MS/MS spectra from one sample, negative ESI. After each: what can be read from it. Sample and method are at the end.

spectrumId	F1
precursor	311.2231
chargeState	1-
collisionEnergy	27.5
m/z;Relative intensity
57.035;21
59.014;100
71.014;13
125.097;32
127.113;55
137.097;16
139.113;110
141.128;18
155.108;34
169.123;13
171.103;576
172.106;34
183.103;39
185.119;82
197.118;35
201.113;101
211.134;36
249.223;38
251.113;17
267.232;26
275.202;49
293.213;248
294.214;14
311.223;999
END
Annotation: Fragment formulas: 293.213 C18H29O3-, 201.113 C10H17O4-, 185.119 C10H17O3-, 171.103 C9H15O3-, 139.113 C9H15O-, 59.014 C2H3O2-. Ion formula C18H31O4-; adduct and structure open.

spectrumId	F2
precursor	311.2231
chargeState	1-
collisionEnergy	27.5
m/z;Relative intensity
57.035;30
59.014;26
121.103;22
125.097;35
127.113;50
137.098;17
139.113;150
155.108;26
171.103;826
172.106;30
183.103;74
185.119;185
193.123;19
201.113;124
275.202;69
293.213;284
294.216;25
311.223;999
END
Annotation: Main product ions: 293.213 C18H29O3-, 185.119 C10H17O3-, 171.103 C9H15O3-. Ion formula C18H31O4-; adduct and structure open.

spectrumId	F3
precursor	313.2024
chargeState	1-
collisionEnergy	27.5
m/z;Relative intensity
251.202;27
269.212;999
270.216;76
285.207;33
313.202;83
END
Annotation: Ion formula C17H29O5-; adduct and structure open.

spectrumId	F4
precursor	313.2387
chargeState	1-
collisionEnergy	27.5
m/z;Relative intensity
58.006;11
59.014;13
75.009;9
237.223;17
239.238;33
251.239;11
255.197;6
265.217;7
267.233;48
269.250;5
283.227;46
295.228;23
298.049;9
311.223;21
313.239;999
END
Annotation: Ion formula C18H33O4-; adduct and structure open.

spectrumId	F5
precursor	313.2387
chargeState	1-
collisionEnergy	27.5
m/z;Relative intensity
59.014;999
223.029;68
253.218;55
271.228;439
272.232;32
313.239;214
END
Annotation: Fragments: 271.228 C16H31O3-, 253.218 C16H29O2-, 59.014 C2H3O2-. Ion formula C18H33O4-; adduct and structure open. Class: Fatty Acyls.

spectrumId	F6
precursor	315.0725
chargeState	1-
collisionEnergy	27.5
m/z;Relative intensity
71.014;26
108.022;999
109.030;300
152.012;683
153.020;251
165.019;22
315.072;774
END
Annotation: Peaks explained: 153.020 C7H5O4-, 109.030 C6H5O2-. Ion C13H15O9-, likely [M-H]- of C13H16O9; structure open. Class: Organooxygen compounds.
Candidates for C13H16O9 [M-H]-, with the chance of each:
gentisic acid 5-O-beta-glucoside, O=C(O)c1cc(OC2OC(CO)C(O)C(O)C2O)ccc1O 0.15
Protocatechuic acid 4-O-beta-glucoside, O=C(O)c1ccc(OC2OC(CO)C(O)C(O)C2O)c(O)c1 0.04
2,3-dihydroxybenzoic acid 3-O-glucoside, O=C(O)c1cccc(OC2OC(CO)C(O)C(O)C2O)c1O 0.03
2,5-dihydroxybenzoic acid 2-O-glucoside, O=C(O)c1cc(O)ccc1OC1OC(CO)C(O)C(O)C1O 0.03
other 0.75

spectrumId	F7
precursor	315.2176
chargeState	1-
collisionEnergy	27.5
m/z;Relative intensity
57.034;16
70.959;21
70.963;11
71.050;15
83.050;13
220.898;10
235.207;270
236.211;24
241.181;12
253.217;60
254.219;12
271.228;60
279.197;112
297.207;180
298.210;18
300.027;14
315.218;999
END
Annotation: Fragment formulas: 297.207 C17H29O4-, 279.197 C17H27O3-, 235.207 C16H27O-. Ion formula C17H31O5-; adduct and structure open.

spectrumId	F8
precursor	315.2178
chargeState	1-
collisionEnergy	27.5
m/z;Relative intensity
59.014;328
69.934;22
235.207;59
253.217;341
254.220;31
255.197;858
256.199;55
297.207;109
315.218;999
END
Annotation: Fragments: 255.197 C15H27O3-, 253.217 C16H29O2-. Ion formula C17H31O5-; adduct and structure open. Class: Fatty Acyls.

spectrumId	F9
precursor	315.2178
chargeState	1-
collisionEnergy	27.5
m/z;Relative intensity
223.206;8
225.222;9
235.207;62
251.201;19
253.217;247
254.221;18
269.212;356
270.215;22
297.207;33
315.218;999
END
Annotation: Fragments: 269.212 C16H29O3-, 253.217 C16H29O2-, 235.207 C16H27O-. Ion formula C17H31O5-; adduct and structure open.

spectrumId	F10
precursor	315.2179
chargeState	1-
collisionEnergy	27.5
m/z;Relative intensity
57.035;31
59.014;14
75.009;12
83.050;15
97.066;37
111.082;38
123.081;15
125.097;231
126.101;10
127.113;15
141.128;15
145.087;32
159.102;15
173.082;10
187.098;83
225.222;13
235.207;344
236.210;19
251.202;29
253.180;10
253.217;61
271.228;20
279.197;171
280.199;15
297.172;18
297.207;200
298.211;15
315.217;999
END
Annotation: Main product ions: 235.207 C16H27O-, 125.097 C8H13O-. Ion formula C17H31O5-; adduct and structure open.

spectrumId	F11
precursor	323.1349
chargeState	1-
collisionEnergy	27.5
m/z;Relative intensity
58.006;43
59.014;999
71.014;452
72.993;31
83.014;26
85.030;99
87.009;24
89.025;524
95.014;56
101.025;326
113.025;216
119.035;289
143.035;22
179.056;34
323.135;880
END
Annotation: Ion formula C13H23O9-; adduct and structure open.

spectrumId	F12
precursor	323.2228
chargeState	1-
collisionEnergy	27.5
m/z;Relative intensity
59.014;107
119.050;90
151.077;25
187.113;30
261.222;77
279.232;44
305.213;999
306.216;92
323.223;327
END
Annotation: Peaks explained: 305.213 C19H29O3-, 119.050 C8H7O-, 59.014 C2H3O2-. Ion C19H31O4-, likely [M-H]- of C19H32O4; structure open.

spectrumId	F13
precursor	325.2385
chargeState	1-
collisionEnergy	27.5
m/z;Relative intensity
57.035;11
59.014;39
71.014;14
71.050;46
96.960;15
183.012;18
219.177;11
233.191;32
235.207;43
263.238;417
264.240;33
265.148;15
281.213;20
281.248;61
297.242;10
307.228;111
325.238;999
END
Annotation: Fragments: 307.228 C19H31O3-, 263.238 C18H31O-, 235.207 C16H27O-, 71.050 C4H7O-. Ion formula C19H33O4-; adduct and structure open.

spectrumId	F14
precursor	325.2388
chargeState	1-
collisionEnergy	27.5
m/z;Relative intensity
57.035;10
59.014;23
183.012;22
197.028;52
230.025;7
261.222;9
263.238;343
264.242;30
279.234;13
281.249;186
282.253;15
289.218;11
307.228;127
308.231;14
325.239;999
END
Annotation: Peaks explained: 281.249 C18H33O2-, 263.238 C18H31O-. Ion formula C19H33O4-; adduct and structure open.

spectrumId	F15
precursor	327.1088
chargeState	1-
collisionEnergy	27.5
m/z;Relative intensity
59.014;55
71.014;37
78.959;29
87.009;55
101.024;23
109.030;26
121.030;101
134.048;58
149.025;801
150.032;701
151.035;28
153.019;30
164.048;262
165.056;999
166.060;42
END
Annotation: Fragment formulas: 165.056 C9H9O3-, 149.025 C8H5O3-, 121.030 C7H5O2-, 59.014 C2H3O2-. Ion C15H19O8-, likely [M-H]- of C15H20O8; structure open.

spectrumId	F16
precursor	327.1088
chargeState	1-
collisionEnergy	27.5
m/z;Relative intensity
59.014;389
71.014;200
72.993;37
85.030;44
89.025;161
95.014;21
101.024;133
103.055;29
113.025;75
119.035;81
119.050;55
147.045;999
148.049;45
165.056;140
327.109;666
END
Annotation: Assigned ions: 147.045 C9H7O2-, 71.014 C3H3O2-, 59.014 C2H3O2-. Ion C15H19O8-, likely [M-H]- of C15H20O8; structure open.
Candidates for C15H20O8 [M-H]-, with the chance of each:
O=C(O)C(Cc1ccccc1)OC1OC(CO)C(O)C(O)C1O (in silico) 0.22
other 0.78

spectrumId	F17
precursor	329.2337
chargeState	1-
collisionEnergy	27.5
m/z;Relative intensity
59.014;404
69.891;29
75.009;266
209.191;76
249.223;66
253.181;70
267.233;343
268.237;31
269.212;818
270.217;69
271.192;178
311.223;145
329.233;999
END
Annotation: Peaks explained: 269.212 C16H29O3-, 267.233 C17H31O2-, 75.009 C2H3O3-, 59.014 C2H3O2-. Ion formula C18H33O5-; adduct and structure open.

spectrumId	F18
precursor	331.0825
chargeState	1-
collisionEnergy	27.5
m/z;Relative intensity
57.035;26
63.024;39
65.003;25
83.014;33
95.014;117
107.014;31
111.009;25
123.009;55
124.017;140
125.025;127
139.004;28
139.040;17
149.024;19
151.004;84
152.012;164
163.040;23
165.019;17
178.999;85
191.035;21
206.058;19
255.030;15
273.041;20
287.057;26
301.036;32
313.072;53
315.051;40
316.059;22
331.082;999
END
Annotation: Fragment formulas: 315.051 C16H11O7-, 313.072 C17H13O6-, 125.025 C6H5O3-, 95.014 C5H3O2-. Ion C17H15O7-, likely [M-H]- of C17H16O7; structure open.

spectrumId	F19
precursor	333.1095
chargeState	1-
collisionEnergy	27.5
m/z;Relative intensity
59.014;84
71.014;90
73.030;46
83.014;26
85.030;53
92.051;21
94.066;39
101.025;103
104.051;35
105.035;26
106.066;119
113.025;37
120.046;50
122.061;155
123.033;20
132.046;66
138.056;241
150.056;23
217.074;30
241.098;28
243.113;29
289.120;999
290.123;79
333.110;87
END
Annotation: Fragments: 289.120 C15H17N2O4-, 138.056 C7H8NO2-, 122.061 C7H8NO-. Ion C16H17N2O6-, likely [M-H]- of C16H18N2O6; structure open.

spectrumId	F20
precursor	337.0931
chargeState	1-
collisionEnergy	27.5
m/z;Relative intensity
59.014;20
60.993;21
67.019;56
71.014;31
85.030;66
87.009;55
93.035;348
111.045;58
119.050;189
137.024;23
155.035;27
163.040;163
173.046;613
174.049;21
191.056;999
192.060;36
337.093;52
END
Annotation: The precursor loses C9H6O2 (a coumaroyl unit) to 191.056. Diagnostic: 191.056 quinate, 163.040 coumarate. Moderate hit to 1,3,4-trihydroxy-5-[(E)-3-(4-hydroxyphenyl)prop-2-enoyl]oxycyclohexane-1-carboxylic acid, O=C(C=Cc1ccc(O)cc1)OC1CC(O)(C(=O)O)CC(O)C1O; C16H18O8 as [M-H]-. The formula is firmer than the structure. Ambiguous: 4-P-Coumaroylquinic acid (O=C(C=Cc1ccc(O)cc1)OC1C(O)CC(O)(C(=O)O)CC1O) fits too.

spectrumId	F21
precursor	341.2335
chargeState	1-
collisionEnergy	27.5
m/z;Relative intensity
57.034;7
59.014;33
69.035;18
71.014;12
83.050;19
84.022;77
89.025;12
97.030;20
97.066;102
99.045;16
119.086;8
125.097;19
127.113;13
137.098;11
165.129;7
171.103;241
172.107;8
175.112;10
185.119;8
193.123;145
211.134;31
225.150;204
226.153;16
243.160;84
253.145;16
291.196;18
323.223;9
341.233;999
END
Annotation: Peaks explained: 225.150 C13H21O3-, 171.103 C9H15O3-. Ion formula C19H33O5-; adduct and structure open.

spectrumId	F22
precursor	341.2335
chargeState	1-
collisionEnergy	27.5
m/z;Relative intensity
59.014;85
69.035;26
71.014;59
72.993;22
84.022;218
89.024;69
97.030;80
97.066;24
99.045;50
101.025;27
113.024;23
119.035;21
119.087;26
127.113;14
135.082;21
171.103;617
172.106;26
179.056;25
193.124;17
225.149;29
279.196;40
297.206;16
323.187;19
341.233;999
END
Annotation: Main product ions: 171.103 C9H15O3-, 97.030 C5H5O2-, 89.024 C3H5O3-, 59.014 C2H3O2-. Ion formula C19H33O5-; adduct and structure open.

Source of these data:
Source given for the study: Ilex latifolia
MS platform: Q Exactive
Project: Reference metabolome of Ilex latifolia, several tissues, redundant spectra removed
